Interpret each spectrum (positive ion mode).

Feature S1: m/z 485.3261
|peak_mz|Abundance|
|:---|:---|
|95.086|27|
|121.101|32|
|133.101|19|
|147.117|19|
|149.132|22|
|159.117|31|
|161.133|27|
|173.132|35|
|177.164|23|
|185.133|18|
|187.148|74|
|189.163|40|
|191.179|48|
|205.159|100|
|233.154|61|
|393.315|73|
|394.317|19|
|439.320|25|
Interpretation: Level 3: related to the [M+H-H2O]+ ion of arjunic acid, CC1(C)CCC2(C(=O)O)CCC3(C)C(=CCC4C5(C)CC(O)C(O)C(C)(C)C5CCC43C)C2C1O, with +O -H2 (+13.9793 Da). Ion formula C30H45O5+. The formula is firmer than the structure. Retention time: 275 s.
Peak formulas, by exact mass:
  95.086: C7H11+
  121.101: C9H13+
  133.101: C10H13+
  147.117: C11H15+
  149.132: C11H17+
  159.117: C12H15+
  161.133: C12H17+
  173.132: C13H17+
  177.164: C13H21+
  185.133: C14H17+
  187.148: C14H19+
  189.163: C14H21+
  191.179: C14H23+
  205.159: C14H21O+
  439.320: C29H43O3+

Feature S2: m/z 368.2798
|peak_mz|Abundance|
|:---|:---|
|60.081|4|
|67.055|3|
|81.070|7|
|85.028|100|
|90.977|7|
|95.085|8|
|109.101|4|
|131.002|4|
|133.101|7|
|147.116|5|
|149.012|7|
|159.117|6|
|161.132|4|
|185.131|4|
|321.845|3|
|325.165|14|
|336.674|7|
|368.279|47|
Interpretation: The ion is C21H38NO4+. Estimated probability 0.99. Retention time: 278 s.
Peak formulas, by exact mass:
  60.081: C3H10N+
  81.070: C6H9+
  85.028: C4H5O2+
  95.085: C7H11+
  133.101: C10H13+
  147.116: C11H15+
  159.117: C12H15+
  368.279: C21H38NO4+ precursor

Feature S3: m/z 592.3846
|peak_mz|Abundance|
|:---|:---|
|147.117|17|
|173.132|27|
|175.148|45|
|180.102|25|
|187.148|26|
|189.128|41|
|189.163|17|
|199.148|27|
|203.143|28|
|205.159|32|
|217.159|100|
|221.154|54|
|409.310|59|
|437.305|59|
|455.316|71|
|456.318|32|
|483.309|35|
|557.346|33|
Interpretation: The ion is C33H54NO8+. Estimated probability 0.95. Retention time: 279 s.
Peak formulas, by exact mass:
  147.117: C11H15+
  173.132: C13H17+
  175.148: C13H19+
  180.102: C10H14NO2+
  187.148: C14H19+
  189.128: C13H17O+
  189.163: C14H21+
  199.148: C15H19+
  203.143: C14H19O+
  205.159: C14H21O+
  217.159: C15H21O+
  221.154: C14H21O2+
  409.310: C28H41O2+
  455.316: C29H43O4+
  483.309: C30H43O5+
  557.346: C33H49O7+

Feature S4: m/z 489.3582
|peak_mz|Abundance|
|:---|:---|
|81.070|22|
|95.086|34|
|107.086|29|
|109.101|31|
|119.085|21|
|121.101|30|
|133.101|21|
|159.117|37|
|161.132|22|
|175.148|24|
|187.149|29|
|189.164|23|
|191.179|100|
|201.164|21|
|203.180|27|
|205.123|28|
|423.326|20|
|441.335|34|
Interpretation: C30H49O5+; most likely C30H48O5 as [M+H]+. No structure assigned. Estimated probability 0.83. Retention time: 279 s.
Peak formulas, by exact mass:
  81.070: C6H9+
  95.086: C7H11+
  107.086: C8H11+
  109.101: C8H13+
  119.085: C9H11+
  121.101: C9H13+
  133.101: C10H13+
  159.117: C12H15+
  161.132: C12H17+
  175.148: C13H19+
  187.149: C14H19+
  189.164: C14H21+
  191.179: C14H23+
  201.164: C15H21+
  203.180: C15H23+
  205.123: C13H17O2+
  423.326: C29H43O2+
  441.335: C29H45O3+

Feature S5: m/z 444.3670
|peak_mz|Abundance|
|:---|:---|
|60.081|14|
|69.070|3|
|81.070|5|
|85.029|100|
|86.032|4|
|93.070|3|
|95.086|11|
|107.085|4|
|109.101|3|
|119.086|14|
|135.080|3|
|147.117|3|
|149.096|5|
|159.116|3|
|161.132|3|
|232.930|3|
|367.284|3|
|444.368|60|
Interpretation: Level 3: CAR 18:0;O | C25H49NO5 | [M+H]+. The places of the oxygens and of any double bond are not determined. Retention time: 290 s.
Peak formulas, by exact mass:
  60.081: C3H10N+
  81.070: C6H9+
  85.029: C4H5O2+
  95.086: C7H11+
  107.085: C8H11+
  119.086: C9H11+
  149.096: C10H13O+
  444.368: C25H50NO5+ precursor

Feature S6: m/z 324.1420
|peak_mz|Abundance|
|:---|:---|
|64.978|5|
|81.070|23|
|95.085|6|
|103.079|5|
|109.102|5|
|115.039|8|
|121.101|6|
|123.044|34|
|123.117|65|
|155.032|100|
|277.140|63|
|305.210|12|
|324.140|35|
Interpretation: C14H23NNaO6+; most likely C14H23NO6 as [M+Na]+. No structure assigned. Estimated probability 0.94. Retention time: 294 s.
Peak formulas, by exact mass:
  81.070: C6H9+
  95.085: C7H11+
  109.102: C8H13+
  115.039: C5H7O3+
  121.101: C9H13+
  123.044: C7H7O2+
  123.117: C9H15+
  155.032: C5H8NaO4+
  324.140: C14H23NNaO6+ precursor

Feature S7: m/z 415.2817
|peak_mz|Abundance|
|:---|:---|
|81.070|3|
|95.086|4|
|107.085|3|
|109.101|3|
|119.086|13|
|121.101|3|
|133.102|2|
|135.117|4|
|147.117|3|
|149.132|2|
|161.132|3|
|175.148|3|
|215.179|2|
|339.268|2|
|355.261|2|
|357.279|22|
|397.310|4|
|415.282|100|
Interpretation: Level 3: C24H40O4 | [M+Na]+ | ChenoDeoxyCholic acid or isomer | CC(CCC(=O)O)C1CCC2C3C(O)CC4CC(O)CCC4(C)C3CCC12C Could also be CC(CCC(=O)O)C1CCC2C3CCC4C(O)C(O)CCC4(C)C3CCC12C. Retention time: 298 s.
Peak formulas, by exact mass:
  95.086: C7H11+
  107.085: C8H11+
  109.101: C8H13+
  119.086: C9H11+
  121.101: C9H13+
  133.102: C10H13+
  135.117: C10H15+
  147.117: C11H15+
  149.132: C11H17+
  161.132: C12H17+
  175.148: C13H19+
  215.179: C16H23+
  339.268: C24H35O+
  415.282: C24H40NaO4+ precursor

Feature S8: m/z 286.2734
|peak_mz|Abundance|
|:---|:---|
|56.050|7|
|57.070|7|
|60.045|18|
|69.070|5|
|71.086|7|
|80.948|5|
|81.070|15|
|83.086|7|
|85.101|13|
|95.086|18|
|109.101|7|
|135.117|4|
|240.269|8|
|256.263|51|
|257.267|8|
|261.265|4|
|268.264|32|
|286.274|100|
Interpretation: The ion is C17H36NO2+. Estimated probability 1.00. Retention time: 300 s.
Peak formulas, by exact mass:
  56.050: C3H6N+
  57.070: C4H9+
  60.045: C2H6NO+
  69.070: C5H9+
  71.086: C5H11+
  81.070: C6H9+
  83.086: C6H11+
  85.101: C6H13+
  95.086: C7H11+
  109.101: C8H13+
  135.117: C10H15+
  240.269: C16H34N+
  256.263: C16H34NO+
  268.264: C17H34NO+
  286.274: C17H36NO2+ precursor

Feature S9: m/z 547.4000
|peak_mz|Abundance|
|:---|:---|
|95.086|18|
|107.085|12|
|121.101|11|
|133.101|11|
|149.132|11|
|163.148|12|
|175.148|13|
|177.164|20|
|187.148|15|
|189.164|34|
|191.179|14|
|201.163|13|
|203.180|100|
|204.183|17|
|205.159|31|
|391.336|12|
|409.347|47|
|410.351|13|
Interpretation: C33H55O6+; most likely C33H54O6 as [M+H]+. No structure assigned. Estimated probability 0.91. Retention time: 301 s.
Peak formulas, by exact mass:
  95.086: C7H11+
  107.085: C8H11+
  121.101: C9H13+
  133.101: C10H13+
  149.132: C11H17+
  163.148: C12H19+
  175.148: C13H19+
  177.164: C13H21+
  187.148: C14H19+
  189.164: C14H21+
  191.179: C14H23+
  201.163: C15H21+
  203.180: C15H23+
  205.159: C14H21O+
  409.347: C29H45O+
Chance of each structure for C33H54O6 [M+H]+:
  CC1(C)CCC2(C(=O)OCC(O)CO)CCC3(C)C(=CCC4C5(C)CC(O)C(O)C(C)(C)C5CCC43C)C2C1 (in silico) (0.08)
  CC1CCC2(C(=O)OCC(O)CO)CCC3(C)C(=CCC4C5(C)CC(O)C(O)C(C)(C)C5CCC43C)C2C1C (in silico) (0.06)
  other (0.86)

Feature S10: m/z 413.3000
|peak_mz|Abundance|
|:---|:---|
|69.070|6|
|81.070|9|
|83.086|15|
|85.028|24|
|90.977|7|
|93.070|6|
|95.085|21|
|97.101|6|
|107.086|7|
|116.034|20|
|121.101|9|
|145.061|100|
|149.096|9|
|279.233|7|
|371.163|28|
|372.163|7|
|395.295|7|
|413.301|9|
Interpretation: The ion is C22H41N2O5+. Another ion of the same compound would help confirm this. Estimated probability 0.94. Retention time: 312 s.
Peak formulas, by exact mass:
  69.070: C5H9+
  81.070: C6H9+
  83.086: C6H11+
  85.028: C4H5O2+
  93.070: C7H9+
  95.085: C7H11+
  97.101: C7H13+
  107.086: C8H11+
  116.034: C4H6NO3+
  121.101: C9H13+
  145.061: C5H9N2O3+
  149.096: C10H13O+
  279.233: C18H31O2+
  413.301: C22H41N2O5+ precursor

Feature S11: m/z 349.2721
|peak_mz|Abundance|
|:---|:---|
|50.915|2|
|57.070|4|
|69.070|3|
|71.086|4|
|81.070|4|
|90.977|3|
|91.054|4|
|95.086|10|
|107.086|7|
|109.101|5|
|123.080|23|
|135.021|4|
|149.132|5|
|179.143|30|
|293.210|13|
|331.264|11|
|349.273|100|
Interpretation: Ion formula probably C22H37O3+. Estimated probability 0.77. Retention time: 317 s.
Peak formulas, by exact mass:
  57.070: C4H9+
  69.070: C5H9+
  71.086: C5H11+
  81.070: C6H9+
  91.054: C7H7+
  95.086: C7H11+
  107.086: C8H11+
  109.101: C8H13+
  123.080: C8H11O+
  149.132: C11H17+
  179.143: C12H19O+
  293.210: C18H29O3+
  331.264: C22H35O2+
  349.273: C22H37O3+ precursor

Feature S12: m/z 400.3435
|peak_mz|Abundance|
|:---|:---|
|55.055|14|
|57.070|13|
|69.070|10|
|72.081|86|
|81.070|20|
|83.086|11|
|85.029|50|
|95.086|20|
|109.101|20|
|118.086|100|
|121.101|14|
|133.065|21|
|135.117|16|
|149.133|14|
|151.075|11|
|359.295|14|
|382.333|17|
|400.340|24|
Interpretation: The ion is C23H46NO4+. Estimated probability 1.00. Retention time: 322 s.
Peak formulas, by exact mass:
  55.055: C4H7+
  57.070: C4H9+
  69.070: C5H9+
  72.081: C4H10N+
  81.070: C6H9+
  83.086: C6H11+
  85.029: C4H5O2+
  95.086: C7H11+
  109.101: C8H13+
  118.086: C5H12NO2+
  121.101: C9H13+
  133.065: C9H9O+
  135.117: C10H15+
  149.133: C11H17+
  151.075: C9H11O2+
  382.333: C23H44NO3+
  400.340: C23H46NO4+ precursor

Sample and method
Sample origin: Mus musculus
MS platform: Q Exactive
Study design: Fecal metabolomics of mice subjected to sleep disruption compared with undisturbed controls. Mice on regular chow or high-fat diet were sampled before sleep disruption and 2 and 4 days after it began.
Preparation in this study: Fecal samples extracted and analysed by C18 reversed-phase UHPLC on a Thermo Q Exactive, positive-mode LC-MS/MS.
Sample: material: feces; treatment: sleep disruption; latitude and longitude as deposited: 42.06 N, 87.67 W; strain: C57BL/6N; method: C18 RP UHPLC, Q Exactive, positive mode; time: day 4 of sleep disruption; medium: high-fat diet
Data set: ONR MouseStudy
Repository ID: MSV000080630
